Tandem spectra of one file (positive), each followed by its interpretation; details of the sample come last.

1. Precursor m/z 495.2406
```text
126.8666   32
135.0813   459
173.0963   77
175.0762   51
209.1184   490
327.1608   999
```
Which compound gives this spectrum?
Ion C29H35O7+, likely [M+H]+ of C29H34O7; structure open. Likely class: Benzene and substituted derivatives. (p = 0.94). Eluted at 3.2 min.
Structure candidates for C29H34O7 [M+H]+, most likely first: 21% CC(=O)c1ccc(OCC(O)COc2ccc(C(C)(C)c3ccc(OCC(O)CO)cc3)cc2)cc1 (in silico) | 79% none of these
Peak assignments: m/z 135.0813 C9H11O+ | m/z 173.0963 C12H13O+ | m/z 175.0762 C11H11O2+ | m/z 209.1184 C12H17O3+ | m/z 327.1608 C20H23O4+

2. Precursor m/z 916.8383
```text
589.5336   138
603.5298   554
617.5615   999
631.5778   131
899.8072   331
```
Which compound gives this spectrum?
Ion formula C58H110NO6+; adduct and structure open. Likely class: Glycerolipids. (p = 0.99). Eluted at 28.5 min.

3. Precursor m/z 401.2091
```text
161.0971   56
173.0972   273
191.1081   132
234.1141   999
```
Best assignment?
Ion C22H29N2O5+, likely [M+H]+ of C22H28N2O5; structure open. (p = 0.87). Eluted at 3.3 min.
Structure candidates for C22H28N2O5 [M+H]+, most likely first: 20% CC(Cc1ccc(OCC2CNC(=O)O2)cc1)NCC(O)COc1ccccc1 (in silico) | 80% none of these
Peak assignments: m/z 161.0971 C11H13O+ | m/z 173.0972 C12H13O+ | m/z 191.1081 C12H15O2+ | m/z 234.1141 C13H16NO3+

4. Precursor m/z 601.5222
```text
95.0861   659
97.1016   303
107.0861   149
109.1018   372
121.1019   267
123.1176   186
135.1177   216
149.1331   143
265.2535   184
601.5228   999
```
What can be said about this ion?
Ion C39H69O4+, likely [M+H-H2O]+ of C39H70O5; structure open. Likely class: Glycerolipids. (p = 0.92). Eluted at 15.7 min.
Peak assignments: m/z 95.0861 C7H11+ | m/z 97.1016 C7H13+ | m/z 107.0861 C8H11+ | m/z 109.1018 C8H13+ | m/z 121.1019 C9H13+ | m/z 123.1176 C9H15+ | m/z 135.1177 C10H15+ | m/z 149.1331 C11H17+ | m/z 265.2535 C18H33O+ | m/z 601.5228 C39H69O4+ precursor

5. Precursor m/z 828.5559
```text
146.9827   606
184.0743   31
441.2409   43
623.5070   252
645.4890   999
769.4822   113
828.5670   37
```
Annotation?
Ion C46H80NNaO8P+, likely [M+Na]+ of C46H80NO8P; structure open. Likely class: Glycerophospholipids. (p = 0.98). Eluted at 18.3 min.
Peak assignments: m/z 146.9827 C2H5NaO4P+ | m/z 441.2409 C21H39NaO6P+ | m/z 623.5070 C41H67O4+ | m/z 769.4822 C43H71NaO8P+

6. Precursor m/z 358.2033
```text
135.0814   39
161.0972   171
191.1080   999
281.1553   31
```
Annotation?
Ion formula C21H28NO4+; adduct and structure open. Likely class: Benzene and substituted derivatives. (p = 1.00). Eluted at 4.2 min.
Peak assignments: m/z 161.0972 C11H13O+ | m/z 191.1080 C12H15O2+

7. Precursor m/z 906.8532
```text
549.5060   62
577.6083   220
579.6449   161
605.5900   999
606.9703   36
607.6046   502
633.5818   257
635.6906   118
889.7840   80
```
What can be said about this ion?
Ion C57H112NO6+, likely [M+NH4]+ of C57H108O6; structure open. Likely class: Glycerolipids. (p = 1.00). Eluted at 29.3 min.
Peak assignments: m/z 605.5900 C40H77O3+ | m/z 607.6046 C40H79O3+

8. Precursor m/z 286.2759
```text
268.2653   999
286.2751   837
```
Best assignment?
Ion C17H36NO2+, likely [M+H]+ of C17H35NO2; structure open. (p = 0.80). Eluted at 9.1 min.
Peak assignments: m/z 268.2653 C17H34NO+ | m/z 286.2751 C17H36NO2+ precursor

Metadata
Source: Homo sapiens
Acquired on: LTQ Orbitrap Velos
Treatment: viral protein E plasmid
Time: 48 h
Material: cells
Strain: HEK293T
Study: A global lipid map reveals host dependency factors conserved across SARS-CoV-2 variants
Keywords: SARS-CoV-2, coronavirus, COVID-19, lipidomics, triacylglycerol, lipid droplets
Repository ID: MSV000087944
